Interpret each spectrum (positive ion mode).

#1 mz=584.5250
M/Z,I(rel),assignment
549.489,100.0,C35H65O4+ (loss of H2O + NH3)
584.523,20.3,C35H70NO5+ (precursor)
313.273,11.2,C19H37O3+
311.258,8.5,C19H35O3+
285.242,7.7,C17H33O3+
339.291,7.4,C21H39O3+
567.499,4.0,C35H67O5+ (loss of NH3)
Assignment: C35H70NO5+; most likely C35H66O5 as [M+NH4]+. No structure assigned. Likely class: Glycerolipids. Estimated probability 1.00. It comes off at 7.5 min.

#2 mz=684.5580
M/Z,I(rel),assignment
684.551,100.0,C43H74NO5+ (precursor)
339.289,66.2,C21H39O3+
667.470,56.1,
649.516,49.2,C43H69O4+ (loss of H2O + NH3)
667.534,27.9,
611.401,10.8,
385.270,8.8,
311.236,8.7,C22H31O+
293.227,6.8,C22H29+
610.399,5.1,
555.352,5.0,
498.280,3.4,
555.324,3.3,
497.281,3.2,
499.274,3.1,
227.179,3.0,C17H23+
361.268,2.5,
537.509,2.4,
363.287,2.4,
611.433,2.1,
Assignment: C43H74NO5+; most likely C43H70O5 as [M+NH4]+. No structure assigned. Likely class: Glycerolipids. Estimated probability 0.96. It comes off at 7.6 min.

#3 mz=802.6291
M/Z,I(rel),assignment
184.073,100.0,C5H15NO4P+
640.622,62.1,C40H82NO4+
622.612,23.3,C40H80NO3+
185.074,17.9,
186.078,13.4,
759.531,11.9,
784.663,7.2,
Assignment: Level 3: PC 37:1 | C45H88NO8P | [M+H]+. It comes off at 7.7 min.

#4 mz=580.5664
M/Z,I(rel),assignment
562.557,100.0,C37H72NO2+ (loss of H2O)
301.139,48.5,
302.149,42.4,
264.269,41.7,C18H34N+
250.252,8.5,C17H32N+
517.480,3.9,
282.274,3.8,
236.234,3.5,
252.267,3.5,
Assignment: C37H74NO3+; most likely C37H73NO3 as [M+H]+. No structure assigned. Likely class: Sphingolipids. Estimated probability 0.99. It comes off at 7.8 min.

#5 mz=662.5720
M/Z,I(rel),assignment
627.533,100.0,C41H71O4+ (loss of H2O + NH3)
662.570,73.4,C41H76NO5+ (precursor)
645.543,46.4,C41H73O5+ (loss of NH3)
339.288,21.4,C21H39O3+
363.285,11.1,
389.306,7.0,C25H41O3+
313.272,6.5,C19H37O3+
337.269,6.3,
289.252,5.1,C20H33O+
365.305,3.7,
Assignment: C41H76NO5+; most likely C41H72O5 as [M+NH4]+. No structure assigned. Likely class: Glycerolipids. Estimated probability 0.99. It comes off at 7.9 min.

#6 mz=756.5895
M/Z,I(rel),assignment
337.273,100.0,C21H37O3+
420.326,74.7,
615.576,34.4,
184.074,23.9,C5H15NO4P+
460.276,17.6,
335.332,10.7,C23H43O+
669.484,9.6,C38H70O7P+ (loss of C5H13N)
615.550,7.2,
365.308,6.1,
754.179,4.4,
369.335,4.1,C23H45O3+
337.242,3.9,
390.289,3.1,
Assignment: Ion formula C43H83NO7P+; adduct and structure open. Likely class: Glycerophospholipids. Estimated probability 1.00. It comes off at 8.0 min.

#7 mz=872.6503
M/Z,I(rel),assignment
872.651,100.0,C50H92NNaO7P+ (precursor)
813.573,16.2,C47H83NaO7P+ (loss of C3H9N)
814.689,14.1,
689.584,3.5,
184.073,2.1,
667.603,1.1,
813.697,0.6,
Assignment: [M+Na]+ of PC O-42:5, C50H92NO7P. Estimated probability 0.96. It comes off at 8.0 min.

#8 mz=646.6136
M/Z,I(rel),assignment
628.599,100.0,C42H78NO2+ (loss of H2O)
646.612,44.9,C42H80NO3+ (precursor)
264.269,17.1,C18H34N+
262.251,14.4,C18H32N+
610.590,11.1,C42H76NO+ (loss of 2 H2O)
Assignment: Ion formula C42H80NO3+; adduct and structure open. Likely class: Sphingolipids. Estimated probability 0.99. It comes off at 8.2 min.

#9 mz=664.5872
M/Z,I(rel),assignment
629.549,100.0,C41H73O4+ (loss of H2O + NH3)
664.586,55.4,C41H78NO5+ (precursor)
646.611,17.9,
647.563,10.5,C41H75O5+ (loss of NH3)
339.289,9.7,C21H39O3+
608.393,9.4,
367.318,7.5,
337.273,7.0,C21H37O3+
365.305,7.0,C23H41O3+
552.336,5.1,
628.600,5.0,
496.272,4.8,
264.268,3.9,
Assignment: Best ion formula, uncertain: C41H78NO5+. It comes off at 8.2 min.

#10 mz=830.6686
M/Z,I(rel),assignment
184.073,100.0,C5H15NO4P+
823.666,79.3,
668.659,44.2,
787.554,39.4,
822.720,27.6,
771.489,23.2,
772.606,22.6,
185.075,16.6,
647.487,16.2,
778.589,16.0,
689.569,15.9,
823.710,14.4,
764.595,14.1,C45H83NO6P+ (loss of C2H10O2)
650.664,12.9,
821.718,12.4,
795.650,11.2,C47H90NO6P+•
772.565,10.9,
778.638,8.2,
186.074,8.0,
640.614,8.0,
764.623,7.3,
654.606,7.3,
812.713,7.0,
650.626,6.8,C45H80NO+
772.659,6.5,C45H91NO6P+ (loss of C2H2O2)
828.002,5.9,
779.601,5.8,
787.590,5.0,
763.658,4.9,C44H92O7P+ (loss of C3HNO)
689.587,4.6,C40H82O6P+
640.589,4.5,C39H78NO5+
Assignment: [M+H]+ of PC 39:1, C47H92NO8P (rule-based lipid annotation). It comes off at 8.4 min.

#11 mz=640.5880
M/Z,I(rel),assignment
605.549,100.0,C39H73O4+ (loss of H2O + NH3)
640.587,26.2,C39H78NO5+ (precursor)
341.304,21.4,C21H41O3+
339.289,20.2,C21H39O3+
623.559,4.7,C39H75O5+ (loss of NH3)
Assignment: C39H78NO5+; most likely C39H74O5 as [M+NH4]+. No structure assigned. Likely class: Glycerolipids. Estimated probability 1.00. It comes off at 8.5 min.

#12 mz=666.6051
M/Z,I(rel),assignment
631.564,100.0,C41H75O4+ (loss of H2O + NH3)
666.607,40.8,C41H80NO5+ (precursor)
339.289,11.2,C21H39O3+
367.320,11.0,C23H43O3+
369.340,3.9,
649.591,3.3,
Assignment: C41H80NO5+; most likely C41H76O5 as [M+NH4]+. No structure assigned. Likely class: Glycerolipids. Estimated probability 0.99. It comes off at 8.6 min.

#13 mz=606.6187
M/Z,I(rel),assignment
606.619,100.0,C40H80NO2+ (precursor)
588.606,25.4,C40H78NO+ (loss of H2O)
266.283,18.7,C18H36N+
340.357,7.7,C22H46NO+
284.295,3.6,C18H38NO+
589.604,0.9,
Assignment: Ion formula C40H80NO2+; adduct and structure open. Likely class: Sphingolipids. Estimated probability 1.00. It comes off at 8.6 min.

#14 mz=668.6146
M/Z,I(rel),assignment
633.580,100.0,C41H77O4+ (loss of H2O + NH3)
369.336,19.5,C23H45O3+
339.288,16.5,C21H39O3+
650.647,12.4,
651.598,3.5,
Assignment: C41H82NO5+; most likely C41H78O5 as [M+NH4]+. No structure assigned. Likely class: Glycerolipids. Estimated probability 0.99. It comes off at 8.6 min.

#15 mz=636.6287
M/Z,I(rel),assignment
618.618,100.0,C41H80NO2+ (loss of H2O)
264.268,37.3,C18H34N+
636.630,29.2,C41H82NO3+ (precursor)
600.606,10.9,C41H78NO+ (loss of 2 H2O)
282.279,5.5,C18H36NO+
252.270,3.4,
Assignment: Lipid: Cer 18:1;O2/23:0 (C41H81NO3, [M+H]+). It comes off at 8.7 min.

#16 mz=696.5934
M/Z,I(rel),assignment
369.352,100.0,C27H45+
696.595,31.0,C45H78NO4+ (precursor)
581.548,15.0,C37H73O4+
679.565,15.0,C45H75O4+ (loss of NH3)
311.222,12.3,C18H31O4+
293.211,10.1,C18H29O3+
Assignment: C45H78NO4+; most likely C45H74O4 as [M+NH4]+. No structure assigned. Likely class: Steroids and steroid derivatives. Estimated probability 0.98. It comes off at 8.8 min.

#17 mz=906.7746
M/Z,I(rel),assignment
871.737,100.0,C55H99O7+ (loss of H2O + NH3)
615.498,89.9,
577.516,64.5,C37H69O4+
747.611,51.0,C46H83O7+
589.482,45.4,C37H65O5+
491.370,18.1,C30H51O5+
184.072,15.2,
853.728,14.2,C55H97O6+ (loss of 2 H2O + NH3)
277.215,7.9,C18H29O2+
467.372,7.0,C28H51O5+
533.415,5.8,
633.507,5.4,C39H69O6+
507.403,4.9,C31H55O5+
771.649,4.7,
493.397,4.4,
Assignment: Best ion formula, uncertain: C55H104NO8+. It comes off at 8.8 min.

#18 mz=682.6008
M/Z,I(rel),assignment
682.596,100.0,C41H80NO6+ (precursor)
409.330,19.3,C25H45O4+
383.313,18.7,C23H43O4+
577.518,16.0,C37H69O4+
385.347,15.4,
665.451,8.8,
664.658,7.7,
523.472,5.1,C33H63O4+
672.626,3.4,
411.341,3.0,
549.490,3.0,
495.439,3.0,C31H59O4+
609.385,2.6,
381.303,2.5,
367.337,2.3,C27H43+
437.366,2.2,
521.450,2.1,
609.404,2.1,
465.383,2.0,C28H51NO4+•
282.278,1.5,C18H36NO+
665.495,1.5,
647.603,1.4,
257.227,1.2,C19H29+
265.258,1.2,
552.331,1.2,
339.285,1.1,
553.349,1.1,
496.271,1.1,
381.284,1.0,
646.659,1.0,
664.707,0.9,
303.274,0.8,
665.572,0.8,C41H77O6+ (loss of NH3)
646.625,0.8,
549.467,0.7,
605.544,0.7,
Assignment: Best ion formula, uncertain: C41H80NO6+. It comes off at 8.9 min.

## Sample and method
Method: positive mode QTOF
Run type: pooled QC
Project: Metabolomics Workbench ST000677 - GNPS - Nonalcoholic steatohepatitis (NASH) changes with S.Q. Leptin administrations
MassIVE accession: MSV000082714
